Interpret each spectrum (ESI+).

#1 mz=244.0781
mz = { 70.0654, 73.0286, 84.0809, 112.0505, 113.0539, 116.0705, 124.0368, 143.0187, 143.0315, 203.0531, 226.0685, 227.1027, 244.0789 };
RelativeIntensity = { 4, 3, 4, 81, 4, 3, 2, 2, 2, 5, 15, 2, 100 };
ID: Composition C8H15NNaO6+; not identified further. Likely class: Organooxygen compounds. Possibly formed in the source. Retention time: 17 s.
Annotated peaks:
- 70.0654 C4H8N+
- 84.0809 C5H10N+
- 203.0531 C6H12NaO6+ (C2H3N lost)
- 226.0685 C8H13NNaO5+ (H2O lost)
- 244.0789 C8H15NNaO6+ (precursor)

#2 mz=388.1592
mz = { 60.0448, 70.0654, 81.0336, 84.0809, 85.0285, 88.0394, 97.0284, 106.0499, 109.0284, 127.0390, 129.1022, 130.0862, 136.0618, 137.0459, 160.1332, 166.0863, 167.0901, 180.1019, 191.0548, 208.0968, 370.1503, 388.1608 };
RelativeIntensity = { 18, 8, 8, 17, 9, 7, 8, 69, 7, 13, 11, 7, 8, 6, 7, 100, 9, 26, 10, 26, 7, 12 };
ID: Tentative composition C17H26NO9+. Retention time: 18 s.
Annotated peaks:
- 60.0448 C2H6NO+
- 70.0654 C4H8N+
- 81.0336 C5H5O+
- 84.0809 C5H10N+
- 85.0285 C4H5O2+
- 88.0394 C3H6NO2+
- 97.0284 C5H5O2+
- 106.0499 C3H8NO3+
- 109.0284 C6H5O2+
- 127.0390 C6H7O3+
- 130.0862 C6H12NO2+
- 160.1332 C8H18NO2+
- 166.0863 C9H12NO2+
- 180.1019 C10H14NO2+
- 191.0548 C7H11O6+
- 208.0968 C11H14NO3+
- 370.1503 C17H24NO8+ (H2O lost)
- 388.1608 C17H26NO9+ (precursor)

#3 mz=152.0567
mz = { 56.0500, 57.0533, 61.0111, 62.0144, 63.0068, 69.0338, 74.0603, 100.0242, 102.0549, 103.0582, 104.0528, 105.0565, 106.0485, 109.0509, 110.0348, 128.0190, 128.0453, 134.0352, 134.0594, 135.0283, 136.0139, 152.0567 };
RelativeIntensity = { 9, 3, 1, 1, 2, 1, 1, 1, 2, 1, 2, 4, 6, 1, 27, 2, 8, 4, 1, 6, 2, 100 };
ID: Composition C5H6N5O+; not identified further. Likely class: Imidazopyrimidines. Retention time: 20 s.
Annotated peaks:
- 56.0500 C3H6N+ (C2N4O lost)
- 110.0348 C4H4N3O+ (CH2N2 lost)
- 152.0567 C5H6N5O+ (precursor)

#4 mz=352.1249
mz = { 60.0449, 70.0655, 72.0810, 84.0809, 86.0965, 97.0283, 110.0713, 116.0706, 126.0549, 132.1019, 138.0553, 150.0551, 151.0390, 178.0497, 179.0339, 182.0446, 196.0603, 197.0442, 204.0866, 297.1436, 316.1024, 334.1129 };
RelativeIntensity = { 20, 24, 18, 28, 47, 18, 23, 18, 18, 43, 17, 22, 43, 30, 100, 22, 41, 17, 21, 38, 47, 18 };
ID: C13H22NO10+; most likely C13H21NO10 as [M+H]+. No structure assigned. Retention time: 23 s.
Annotated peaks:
- 60.0449 C2H6NO+
- 70.0655 C4H8N+
- 72.0810 C4H10N+
- 84.0809 C5H10N+
- 86.0965 C5H12N+
- 97.0283 C5H5O2+
- 116.0706 C5H10NO2+
- 126.0549 C6H8NO2+
- 132.1019 C6H14NO2+
- 138.0553 C7H8NO2+
- 150.0551 C8H8NO2+
- 151.0390 C8H7O3+
- 178.0497 C9H8NO3+
- 179.0339 C9H7O4+
- 182.0446 C8H8NO4+
- 204.0866 C8H14NO5+
- 316.1024 C13H18NO8+ (2 H2O lost)
- 334.1129 C13H20NO9+ (H2O lost)
Candidates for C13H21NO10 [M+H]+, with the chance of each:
- N-Acetyl-9-O-acetylneuraminic acid, CC(=O)NC1C(O)CC(O)(C(=O)O)OC1C(O)C(O)COC(C)=O: 0.23
- 7-O-Acetyl-N-acetylneuraminic acid, CC(=O)NC1C(O)CC(O)(C(=O)O)OC1C(OC(C)=O)C(O)CO: 0.07
- CC(=O)NC1C(OC(C)=O)CC(O)(C(=O)O)OC1C(O)C(O)CO: 0.05
- none of these: 0.65

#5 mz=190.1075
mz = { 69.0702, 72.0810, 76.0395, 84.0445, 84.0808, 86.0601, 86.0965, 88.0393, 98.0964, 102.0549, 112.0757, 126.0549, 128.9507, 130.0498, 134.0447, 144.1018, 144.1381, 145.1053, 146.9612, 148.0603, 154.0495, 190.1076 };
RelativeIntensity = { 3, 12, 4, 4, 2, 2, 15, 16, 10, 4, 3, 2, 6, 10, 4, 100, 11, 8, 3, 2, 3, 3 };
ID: Composition C8H16NO4+; not identified further. Likely class: Carboxylic acids and derivatives. Retention time: 25 s.
Annotated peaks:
- 72.0810 C4H10N+
- 86.0965 C5H12N+
- 88.0393 C3H6NO2+
- 98.0964 C6H12N+ (C2H4O4 lost)
- 102.0549 C4H8NO2+ (C4H8O2 lost)
- 130.0498 C5H8NO3+ (C3H8O lost)
- 144.1018 C7H14NO2+ (CH2O2 lost)
- 190.1076 C8H16NO4+ (precursor)

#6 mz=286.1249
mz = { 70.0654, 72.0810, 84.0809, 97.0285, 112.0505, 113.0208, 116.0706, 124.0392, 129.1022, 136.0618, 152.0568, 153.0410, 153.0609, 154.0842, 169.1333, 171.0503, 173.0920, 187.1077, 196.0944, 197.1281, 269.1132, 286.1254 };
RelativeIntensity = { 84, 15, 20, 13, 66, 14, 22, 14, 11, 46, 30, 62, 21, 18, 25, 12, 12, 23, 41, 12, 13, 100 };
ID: Composition C11H21NNaO6+; not identified further. This ion alone may not settle the call. Retention time: 27 s.
Annotated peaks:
- 70.0654 C4H8N+
- 72.0810 C4H10N+
- 84.0809 C5H10N+
- 97.0285 C5H5O2+
- 113.0208 C3H6NaO3+
- 116.0706 C5H10NO2+
- 124.0392 C6H6NO2+
- 153.0410 C7H7NO3+•
- 154.0842 C6H13NNaO2+
- 196.0944 C8H15NNaO3+ (C3H6O3 lost)
- 286.1254 C11H21NNaO6+ (precursor)

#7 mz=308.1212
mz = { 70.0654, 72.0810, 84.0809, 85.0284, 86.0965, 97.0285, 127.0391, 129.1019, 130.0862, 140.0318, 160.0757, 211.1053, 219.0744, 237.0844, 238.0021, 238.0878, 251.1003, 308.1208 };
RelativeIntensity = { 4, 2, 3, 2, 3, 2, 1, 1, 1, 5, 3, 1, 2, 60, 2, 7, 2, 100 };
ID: C12H19N3NaO5+; most likely C12H19N3O5 as [M+Na]+. No structure assigned. Retention time: 30 s.
Annotated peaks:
- 70.0654 C4H8N+
- 84.0809 C5H10N+
- 86.0965 C5H12N+
- 140.0318 C4H7NNaO3+
- 160.0757 C10H10NO+
- 237.0844 C9H14N2NaO4+ (C3H5NO lost)
- 308.1208 C12H19N3NaO5+ (precursor)

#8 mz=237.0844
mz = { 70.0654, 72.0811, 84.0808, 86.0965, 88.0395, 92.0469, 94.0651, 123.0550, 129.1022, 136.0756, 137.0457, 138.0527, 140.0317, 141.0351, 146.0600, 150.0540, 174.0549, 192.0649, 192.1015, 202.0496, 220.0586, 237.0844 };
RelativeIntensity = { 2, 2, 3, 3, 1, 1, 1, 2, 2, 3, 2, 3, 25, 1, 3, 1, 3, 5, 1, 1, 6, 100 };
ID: C9H14N2NaO4+; most likely C9H14N2O4 as [M+Na]+. No structure assigned. Likely class: Carboxylic acids and derivatives. Retention time: 31 s.
Annotated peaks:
- 70.0654 C4H8N+
- 72.0811 C4H10N+
- 84.0808 C5H10N+
- 86.0965 C5H12N+
- 88.0395 C3H6NO2+
- 92.0469 C4H7NNa+
- 94.0651 C6H8N+
- 123.0550 C6H7N2O+
- 129.1022 C6H13N2O+
- 136.0756 C8H10NO+
- 138.0527 C5H9NNaO2+ (C4H5NO2 lost)
- 140.0317 C4H7NNaO3+ (C5H7NO lost)
- 146.0600 C9H8NO+ (H6NNaO3 lost)
- 150.0540 C8H8NO2+ (CH6NNaO2 lost)
- 220.0586 C9H11NNaO4+ (NH3 lost)
- 237.0844 C9H14N2NaO4+ (precursor)
Candidates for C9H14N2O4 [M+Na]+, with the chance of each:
- NC(=O)CCC(=O)N1CCCC1C(=O)O (in silico): 0.09
- 1-(2-acetamidoacetyl)pyrrolidine-2-carboxylic acid, CC(=O)NCC(=O)N1CCCC1C(=O)O: 0.06
- none of these: 0.85

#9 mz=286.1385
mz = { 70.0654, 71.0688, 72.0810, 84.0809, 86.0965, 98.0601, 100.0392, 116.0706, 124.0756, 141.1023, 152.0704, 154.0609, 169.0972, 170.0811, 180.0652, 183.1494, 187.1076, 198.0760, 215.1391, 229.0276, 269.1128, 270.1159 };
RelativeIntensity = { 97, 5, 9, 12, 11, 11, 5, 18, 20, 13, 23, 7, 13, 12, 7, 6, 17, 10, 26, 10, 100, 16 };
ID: Ion C12H20N3O5+; neutral C12H19N3O5, RDBE 5; structure open. Retention time: 33 s.
Annotated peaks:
- 70.0654 C4H8N+
- 72.0810 C4H10N+
- 84.0809 C5H10N+
- 86.0965 C5H12N+
- 98.0601 C5H8NO+
- 100.0392 C4H6NO2+
- 116.0706 C5H10NO2+
- 124.0756 C7H10NO+
- 141.1023 C7H13N2O+
- 152.0704 C8H10NO2+
- 154.0609 C6H8N3O2+
- 169.0972 C8H13N2O2+
- 170.0811 C8H12NO3+
- 180.0652 C9H10NO3+
- 183.1494 C10H19N2O+
- 187.1076 C8H15N2O3+ (C4H5NO2 lost)
- 198.0760 C9H12NO4+ (C3H8N2O lost)
- 215.1391 C10H19N2O3+ (C2HNO2 lost)
- 269.1128 C12H17N2O5+ (NH3 lost)

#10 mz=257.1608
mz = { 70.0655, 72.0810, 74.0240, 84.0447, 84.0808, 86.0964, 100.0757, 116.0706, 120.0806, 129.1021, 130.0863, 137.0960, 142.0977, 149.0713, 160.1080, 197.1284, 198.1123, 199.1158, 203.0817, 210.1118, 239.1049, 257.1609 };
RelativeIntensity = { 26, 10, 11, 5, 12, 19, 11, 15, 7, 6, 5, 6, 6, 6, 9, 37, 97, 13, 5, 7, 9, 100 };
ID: C11H21N4O3+; most likely C11H20N4O3 as [M+H]+. No structure assigned. Likely class: Carboxylic acids and derivatives. Retention time: 34 s.
Annotated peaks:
- 70.0655 C4H8N+
- 72.0810 C4H10N+
- 74.0240 C2H4NO2+
- 84.0447 C4H6NO+
- 84.0808 C5H10N+
- 86.0964 C5H12N+
- 100.0757 C5H10NO+
- 116.0706 C5H10NO2+
- 120.0806 C8H10N+
- 129.1021 C6H13N2O+
- 130.0863 C6H12NO2+
- 137.0960 C9H13O+
- 142.0977 C6H12N3O+
- 149.0713 C8H9N2O+
- 160.1080 C6H14N3O2+ (C5H7NO lost)
- 197.1284 C10H17N2O2+ (CH4N2O lost)
- 198.1123 C10H16NO3+ (CH5N3 lost)
- 257.1609 C11H21N4O3+ (precursor)
Candidates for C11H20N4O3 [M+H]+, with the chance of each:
- N=C(N)NCCCCC(=O)N1CCCC1C(=O)O (in silico): 0.20
- none of these: 0.80

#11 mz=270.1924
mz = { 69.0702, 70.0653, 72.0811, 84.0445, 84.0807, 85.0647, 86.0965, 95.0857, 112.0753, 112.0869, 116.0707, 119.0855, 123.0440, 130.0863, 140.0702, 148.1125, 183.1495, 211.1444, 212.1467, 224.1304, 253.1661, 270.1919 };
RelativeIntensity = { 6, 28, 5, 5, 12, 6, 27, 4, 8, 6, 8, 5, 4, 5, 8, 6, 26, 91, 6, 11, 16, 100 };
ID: C12H24N5O2+; most likely C12H23N5O2 as [M+H]+. No structure assigned. Likely class: Carboxylic acids and derivatives. Retention time: 48 s.
Annotated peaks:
- 69.0702 C5H9+
- 70.0653 C4H8N+
- 72.0811 C4H10N+
- 84.0445 C4H6NO+
- 84.0807 C5H10N+
- 85.0647 C5H9O+
- 86.0965 C5H12N+
- 95.0857 C7H11+
- 112.0753 C6H10NO+
- 112.0869 C5H10N3+
- 116.0707 C5H10NO2+
- 119.0855 C9H11+
- 123.0440 C7H7O2+
- 130.0863 C6H12NO2+
- 140.0702 C7H10NO2+
- 148.1125 C10H14N+
- 183.1495 C10H19N2O+ (C2H5N3O lost)
- 211.1444 C11H19N2O2+ (CH5N3 lost)
- 253.1661 C12H21N4O2+ (NH3 lost)
- 270.1919 C12H24N5O2+ (precursor)
Candidates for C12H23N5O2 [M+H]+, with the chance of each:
- cyclo(L-Leu-Arg), CC(C)CC1NC(=O)C(CCCNC(=N)N)NC1=O: 0.19
- CCC(C)C1NC(=O)C(CCCNC(=N)N)NC1=O (in silico): 0.07
- none of these: 0.74

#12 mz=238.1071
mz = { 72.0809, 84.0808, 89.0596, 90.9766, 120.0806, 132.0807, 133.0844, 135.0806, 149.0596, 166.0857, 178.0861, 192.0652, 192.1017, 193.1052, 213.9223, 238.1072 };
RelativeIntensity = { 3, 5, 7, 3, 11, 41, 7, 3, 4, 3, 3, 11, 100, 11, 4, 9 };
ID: C12H16NO4+; most likely C12H15NO4 as [M+H]+. No structure assigned. Retention time: 57 s.
Annotated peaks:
- 84.0808 C5H10N+
- 89.0596 C4H9O2+
- 120.0806 C8H10N+
- 132.0807 C9H10N+
- 192.0652 C10H10NO3+ (C2H6O lost)
- 192.1017 C11H14NO2+ (CH2O2 lost)
- 238.1072 C12H16NO4+ (precursor)
Candidates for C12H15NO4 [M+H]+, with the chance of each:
- 2-[(2-methoxyacetyl)amino]-3-phenylpropanoic acid, COCC(=O)NC(Cc1ccccc1)C(=O)O: 0.30
- 2-(2-carboxyethylamino)-3-phenylpropanoic acid, O=C(O)CCNC(Cc1ccccc1)C(=O)O (in silico): 0.03
- none of these: 0.67

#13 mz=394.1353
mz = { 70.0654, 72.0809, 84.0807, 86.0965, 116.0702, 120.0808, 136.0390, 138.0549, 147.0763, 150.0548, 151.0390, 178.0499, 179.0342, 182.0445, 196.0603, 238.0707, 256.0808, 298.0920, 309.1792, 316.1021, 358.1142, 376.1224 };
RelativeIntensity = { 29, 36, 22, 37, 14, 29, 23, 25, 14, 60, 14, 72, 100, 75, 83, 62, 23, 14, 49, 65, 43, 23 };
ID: C15H24NO11+; most likely C15H23NO11 as [M+H]+. No structure assigned. Retention time: 61 s.
Annotated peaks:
- 70.0654 C4H8N+
- 72.0809 C4H10N+
- 84.0807 C5H10N+
- 86.0965 C5H12N+
- 116.0702 C5H10NO2+
- 120.0808 C8H10N+
- 136.0390 C7H6NO2+
- 138.0549 C7H8NO2+
- 150.0548 C8H8NO2+
- 151.0390 C8H7O3+
- 178.0499 C9H8NO3+
- 179.0342 C9H7O4+
- 182.0445 C8H8NO4+
- 196.0603 C9H10NO4+
- 256.0808 C11H14NO6+
- 298.0920 C13H16NO7+ (C2H8O4 lost)
- 316.1021 C13H18NO8+ (C2H6O3 lost)
- 358.1142 C15H20NO9+ (2 H2O lost)
- 376.1224 C15H22NO10+ (H2O lost)
Candidates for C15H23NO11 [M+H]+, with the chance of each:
- CC(=O)NC1C(O)CC(O)(C(=O)O)OC1C(OC(C)=O)C(O)COC(C)=O: 0.24
- CC(=O)NC1C(O)CC(O)(C(=O)O)OC1C(O)C(COC(C)=O)OC(C)=O: 0.07
- CC(=O)NC(C(O)CC(=O)C(=O)O)C(O)C(OC(C)=O)C(O)COC(C)=O: 0.04
- none of these: 0.65

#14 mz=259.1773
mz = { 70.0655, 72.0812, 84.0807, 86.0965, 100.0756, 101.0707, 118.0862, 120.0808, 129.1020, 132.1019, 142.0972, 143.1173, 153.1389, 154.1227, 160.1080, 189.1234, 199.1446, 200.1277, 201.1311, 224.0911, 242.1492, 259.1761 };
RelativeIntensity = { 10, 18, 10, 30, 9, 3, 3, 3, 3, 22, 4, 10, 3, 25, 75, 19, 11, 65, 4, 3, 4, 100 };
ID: C11H23N4O3+; most likely C11H22N4O3 as [M+H]+. No structure assigned. Retention time: 62 s.
Annotated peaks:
- 70.0655 C4H8N+
- 72.0812 C4H10N+
- 84.0807 C5H10N+
- 86.0965 C5H12N+
- 100.0756 C5H10NO+
- 101.0707 C4H9N2O+
- 118.0862 C5H12NO2+
- 120.0808 C8H10N+
- 129.1020 C6H13N2O+
- 132.1019 C6H14NO2+
- 142.0972 C6H12N3O+
- 143.1173 C7H15N2O+
- 153.1389 C9H17N2+
- 154.1227 C9H16NO+
- 160.1080 C6H14N3O2+ (C5H9NO lost)
- 189.1234 C8H17N2O3+ (C3H6N2 lost)
- 199.1446 C10H19N2O2+ (CH4N2O lost)
- 200.1277 C10H18NO3+ (CH5N3 lost)
- 242.1492 C11H20N3O3+ (NH3 lost)
- 259.1761 C11H23N4O3+ (precursor)
Candidates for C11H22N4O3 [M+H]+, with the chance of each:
- CC(C)C(NC(=O)CCCCNC(=N)N)C(=O)O (in silico): 0.19
- none of these: 0.81

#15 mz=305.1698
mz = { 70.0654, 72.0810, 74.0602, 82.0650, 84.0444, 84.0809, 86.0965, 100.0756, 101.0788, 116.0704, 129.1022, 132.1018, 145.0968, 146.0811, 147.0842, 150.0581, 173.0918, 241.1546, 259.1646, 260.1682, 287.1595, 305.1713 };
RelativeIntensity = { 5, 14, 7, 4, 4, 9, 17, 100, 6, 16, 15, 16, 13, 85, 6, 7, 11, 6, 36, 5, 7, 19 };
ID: C13H25N2O6+; most likely C13H24N2O6 as [M+H]+. No structure assigned. Retention time: 64 s.
Annotated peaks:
- 70.0654 C4H8N+
- 72.0810 C4H10N+
- 74.0602 C3H8NO+
- 82.0650 C5H8N+
- 84.0444 C4H6NO+
- 84.0809 C5H10N+
- 86.0965 C5H12N+
- 100.0756 C5H10NO+
- 116.0704 C5H10NO2+
- 129.1022 C6H13N2O+
- 132.1018 C6H14NO2+
- 145.0968 C6H13N2O2+
- 146.0811 C6H12NO3+
- 173.0918 C7H13N2O3+
- 241.1546 C12H21N2O3+ (CH2O2 + H2O lost)
- 259.1646 C12H23N2O4+ (CH2O2 lost)
- 287.1595 C13H23N2O5+ (H2O lost)
- 305.1713 C13H25N2O6+ (precursor)
Candidates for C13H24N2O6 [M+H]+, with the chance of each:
- CCC(C)C(NC(=O)C(NC(C)C(=O)O)C(C)O)C(=O)O (in silico): 0.05
- CCC(C)C(NC(=O)C(C)NC(C(=O)O)C(C)O)C(=O)O (in silico): 0.05
- none of these: 0.90

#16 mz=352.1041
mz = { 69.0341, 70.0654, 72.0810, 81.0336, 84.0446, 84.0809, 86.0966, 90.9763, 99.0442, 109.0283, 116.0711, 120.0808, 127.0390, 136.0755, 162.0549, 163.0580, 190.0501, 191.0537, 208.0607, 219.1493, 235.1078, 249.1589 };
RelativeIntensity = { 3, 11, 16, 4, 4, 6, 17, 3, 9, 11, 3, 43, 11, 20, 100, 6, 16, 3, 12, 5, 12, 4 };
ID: Composition C16H18NO8+; not identified further. Retention time: 71 s.
Annotated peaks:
- 70.0654 C4H8N+
- 72.0810 C4H10N+
- 81.0336 C5H5O+
- 84.0809 C5H10N+
- 86.0966 C5H12N+
- 99.0442 C5H7O2+
- 109.0283 C6H5O2+
- 120.0808 C8H10N+
- 127.0390 C6H7O3+
- 136.0755 C8H10NO+
- 162.0549 C9H8NO2+
- 190.0501 C10H8NO3+
- 208.0607 C10H10NO4+

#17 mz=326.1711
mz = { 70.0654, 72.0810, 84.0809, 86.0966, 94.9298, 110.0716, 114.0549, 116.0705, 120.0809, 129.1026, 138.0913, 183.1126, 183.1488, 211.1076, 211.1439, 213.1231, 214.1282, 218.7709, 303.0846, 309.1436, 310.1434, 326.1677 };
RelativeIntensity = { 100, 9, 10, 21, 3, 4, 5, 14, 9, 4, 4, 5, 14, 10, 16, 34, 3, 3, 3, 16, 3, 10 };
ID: C15H24N3O5+; most likely C15H23N3O5 as [M+H]+. No structure assigned. Retention time: 81 s.
Annotated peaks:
- 70.0654 C4H8N+
- 72.0810 C4H10N+
- 84.0809 C5H10N+
- 86.0966 C5H12N+
- 110.0716 C5H8N3+
- 114.0549 C5H8NO2+
- 116.0705 C5H10NO2+
- 120.0809 C8H10N+
- 183.1126 C9H15N2O2+
- 183.1488 C10H19N2O+
- 211.1076 C10H15N2O3+
- 211.1439 C11H19N2O2+
- 213.1231 C10H17N2O3+
- 309.1436 C15H21N2O5+ (NH3 lost)
- 326.1677 C15H24N3O5+ (precursor)

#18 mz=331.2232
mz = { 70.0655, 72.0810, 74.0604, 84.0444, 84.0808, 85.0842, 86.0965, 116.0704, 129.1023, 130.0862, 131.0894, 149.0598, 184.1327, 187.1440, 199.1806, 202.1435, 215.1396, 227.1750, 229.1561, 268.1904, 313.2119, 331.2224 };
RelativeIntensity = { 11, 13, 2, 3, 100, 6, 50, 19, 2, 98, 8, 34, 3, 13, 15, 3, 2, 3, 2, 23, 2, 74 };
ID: C16H31N2O5+; most likely C16H30N2O5 as [M+H]+. No structure assigned. Retention time: 82 s.
Annotated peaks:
- 70.0655 C4H8N+
- 72.0810 C4H10N+
- 84.0808 C5H10N+
- 86.0965 C5H12N+
- 116.0704 C5H10NO2+
- 130.0862 C6H12NO2+
- 149.0598 C9H9O2+
- 187.1440 C9H19N2O2+
- 199.1806 C11H23N2O+
- 268.1904 C15H26NO3+ (CH5NO2 lost)
- 331.2224 C16H31N2O5+ (precursor)
Candidates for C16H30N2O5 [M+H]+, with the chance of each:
- NC(CCCCNC(=O)CCCCCCCCC(=O)O)C(=O)O (in silico): 0.12
- NCCCCC(NC(=O)CCCCCCCCC(=O)O)C(=O)O (in silico): 0.07
- none of these: 0.81

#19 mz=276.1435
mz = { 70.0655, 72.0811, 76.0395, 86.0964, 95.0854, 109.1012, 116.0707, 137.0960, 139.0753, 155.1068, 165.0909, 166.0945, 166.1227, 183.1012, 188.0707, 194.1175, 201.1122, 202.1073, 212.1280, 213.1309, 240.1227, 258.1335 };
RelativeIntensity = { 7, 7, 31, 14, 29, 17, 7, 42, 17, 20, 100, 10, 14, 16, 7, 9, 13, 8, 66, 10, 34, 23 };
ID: C12H22NO6+; most likely C12H21NO6 as [M+H]+. No structure assigned. Retention time: 104 s.
Annotated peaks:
- 70.0655 C4H8N+
- 72.0811 C4H10N+
- 76.0395 C2H6NO2+
- 86.0964 C5H12N+
- 95.0854 C7H11+
- 109.1012 C8H13+
- 116.0707 C5H10NO2+
- 137.0960 C9H13O+
- 139.0753 C8H11O2+
- 155.1068 C9H15O2+
- 165.0909 C10H13O2+
- 166.1227 C10H16NO+
- 183.1012 C10H15O3+ (C2H7NO3 lost)
- 188.0707 C11H10NO2+ (CH12O4 lost)
- 194.1175 C11H16NO2+ (CH6O4 lost)
- 201.1122 C10H17O4+ (C2H5NO2 lost)
- 202.1073 C9H16NO4+ (C3H6O2 lost)
- 212.1280 C11H18NO3+ (CH2O2 + H2O lost)
- 240.1227 C12H18NO4+ (2 H2O lost)
- 258.1335 C12H20NO5+ (H2O lost)

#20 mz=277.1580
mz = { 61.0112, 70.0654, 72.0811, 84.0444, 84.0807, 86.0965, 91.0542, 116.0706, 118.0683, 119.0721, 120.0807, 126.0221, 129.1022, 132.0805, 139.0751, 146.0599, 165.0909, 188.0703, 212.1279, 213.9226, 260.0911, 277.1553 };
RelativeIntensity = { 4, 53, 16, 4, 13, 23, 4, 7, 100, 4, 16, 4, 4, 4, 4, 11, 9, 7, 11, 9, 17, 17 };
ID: C12H25N2O3S+; most likely C12H24N2O3S as [M+H]+. No structure assigned. Retention time: 109 s.
Annotated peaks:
- 61.0112 C2H5S+
- 70.0654 C4H8N+
- 72.0811 C4H10N+
- 84.0807 C5H10N+
- 86.0965 C5H12N+
- 116.0706 C5H10NO2+
- 118.0683 C5H12NS+
- 120.0807 C8H10N+
- 129.1022 C6H13N2O+
- 132.0805 C9H10N+
- 146.0599 C9H8NO+
- 165.0909 C10H13O2+
- 212.1279 C11H18NO3+ (CH7NS lost)
- 277.1553 C12H25N2O3S+ (precursor)

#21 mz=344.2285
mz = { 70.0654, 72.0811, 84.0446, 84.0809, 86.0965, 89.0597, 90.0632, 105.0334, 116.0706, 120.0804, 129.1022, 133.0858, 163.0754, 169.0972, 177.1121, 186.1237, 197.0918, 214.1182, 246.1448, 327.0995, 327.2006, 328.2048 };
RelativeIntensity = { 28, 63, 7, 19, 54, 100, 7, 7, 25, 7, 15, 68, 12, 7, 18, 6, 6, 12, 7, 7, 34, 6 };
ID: Composition C14H34NO8+; not identified further. Retention time: 111 s.
Annotated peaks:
- 89.0597 C4H9O2+
- 105.0334 C7H5O+
- 133.0858 C6H13O3+
- 163.0754 C10H11O2+
- 177.1121 C8H17O4+
- 327.2006 C14H31O8+ (NH3 lost)

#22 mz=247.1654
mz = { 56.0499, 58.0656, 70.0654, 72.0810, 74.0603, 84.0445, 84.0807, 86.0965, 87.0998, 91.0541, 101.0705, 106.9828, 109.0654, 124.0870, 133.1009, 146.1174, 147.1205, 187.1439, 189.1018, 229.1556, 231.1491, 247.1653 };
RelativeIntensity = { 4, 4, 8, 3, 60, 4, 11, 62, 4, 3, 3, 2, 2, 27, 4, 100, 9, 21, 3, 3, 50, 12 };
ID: Level 3: related to the [M+H]+ ion of Thr-Ile, CCC(C)C(NC(=O)C(N)C(C)O)C(=O)O, with +CH2 (+14.0157 Da). Formula C11H22N2O4, [M+H]+. Treat the relationship as a lead only. Retention time: 112 s.
Annotated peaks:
- 56.0499 C3H6N+
- 58.0656 C3H8N+
- 70.0654 C4H8N+
- 72.0810 C4H10N+
- 74.0603 C3H8NO+
- 84.0445 C4H6NO+
- 84.0807 C5H10N+
- 86.0965 C5H12N+
- 101.0705 C4H9N2O+
- 133.1009 C10H13+
- 146.1174 C7H16NO2+
- 187.1439 C9H19N2O2+ (C2H4O2 lost)
- 229.1556 C11H21N2O3+ (H2O lost)
- 247.1653 C11H23N2O4+ (precursor)

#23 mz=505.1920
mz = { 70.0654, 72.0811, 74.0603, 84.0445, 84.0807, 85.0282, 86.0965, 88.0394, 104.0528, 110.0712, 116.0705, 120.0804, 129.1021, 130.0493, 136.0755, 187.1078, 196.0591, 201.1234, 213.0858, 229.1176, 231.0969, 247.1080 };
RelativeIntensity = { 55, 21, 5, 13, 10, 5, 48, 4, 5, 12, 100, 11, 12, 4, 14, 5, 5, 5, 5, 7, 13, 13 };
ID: C23H29N4O9+; most likely C23H28N4O9 as [M+H]+. No structure assigned. Retention time: 112 s.
Annotated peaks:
- 70.0654 C4H8N+
- 72.0811 C4H10N+
- 74.0603 C3H8NO+
- 84.0445 C4H6NO+
- 84.0807 C5H10N+
- 85.0282 C4H5O2+
- 86.0965 C5H12N+
- 88.0394 C3H6NO2+
- 110.0712 C5H8N3+
- 116.0705 C5H10NO2+
- 120.0804 C8H10N+
- 129.1021 C6H13N2O+
- 130.0493 C5H8NO3+
- 136.0755 C8H10NO+
- 187.1078 C8H15N2O3+
- 201.1234 C9H17N2O3+
- 213.0858 C9H13N2O4+
- 229.1176 C10H17N2O4+
- 231.0969 C9H15N2O5+
- 247.1080 C13H15N2O3+
Candidates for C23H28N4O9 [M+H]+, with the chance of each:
- O=C(O)CC(NC(=O)C(Cc1ccc(O)cc1)NC(=O)C1CCC(=O)N1)C(=O)N1CCCC1C(=O)O (in silico): 0.20
- none of these: 0.80

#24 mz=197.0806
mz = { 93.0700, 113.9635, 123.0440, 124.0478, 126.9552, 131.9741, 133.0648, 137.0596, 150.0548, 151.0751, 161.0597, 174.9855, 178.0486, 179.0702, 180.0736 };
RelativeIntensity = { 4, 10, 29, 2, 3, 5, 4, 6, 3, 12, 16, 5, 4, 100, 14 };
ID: C10H13O4+; most likely C10H12O4 as [M+H]+. No structure assigned. Retention time: 114 s.
Annotated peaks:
- 93.0700 C7H9+
- 123.0440 C7H7O2+ (C3H6O2 lost)
- 137.0596 C8H9O2+ (C2H4O2 lost)
- 151.0751 C9H11O2+ (CH2O2 lost)
- 161.0597 C10H9O2+ (2 H2O lost)
- 179.0702 C10H11O3+ (H2O lost)

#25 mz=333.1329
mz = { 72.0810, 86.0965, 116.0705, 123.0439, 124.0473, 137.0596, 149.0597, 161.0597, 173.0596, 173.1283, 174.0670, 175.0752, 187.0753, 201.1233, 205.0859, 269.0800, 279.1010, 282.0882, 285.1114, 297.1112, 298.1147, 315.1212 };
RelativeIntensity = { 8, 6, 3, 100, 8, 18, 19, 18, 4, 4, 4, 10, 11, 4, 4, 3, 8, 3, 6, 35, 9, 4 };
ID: C18H21O6+; most likely C18H20O6 as [M+H]+. No structure assigned. Retention time: 118 s.
Annotated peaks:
- 123.0439 C7H7O2+
- 137.0596 C8H9O2+
- 149.0597 C9H9O2+
- 161.0597 C10H9O2+
- 173.0596 C11H9O2+
- 175.0752 C11H11O2+
- 187.0753 C12H11O2+
- 205.0859 C12H13O3+
- 279.1010 C18H15O3+ (3 H2O lost)
- 285.1114 C17H17O4+ (CH4O2 lost)
- 297.1112 C18H17O4+ (2 H2O lost)

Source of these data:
Organism: Mus musculus
MS platform: Q Exactive
Run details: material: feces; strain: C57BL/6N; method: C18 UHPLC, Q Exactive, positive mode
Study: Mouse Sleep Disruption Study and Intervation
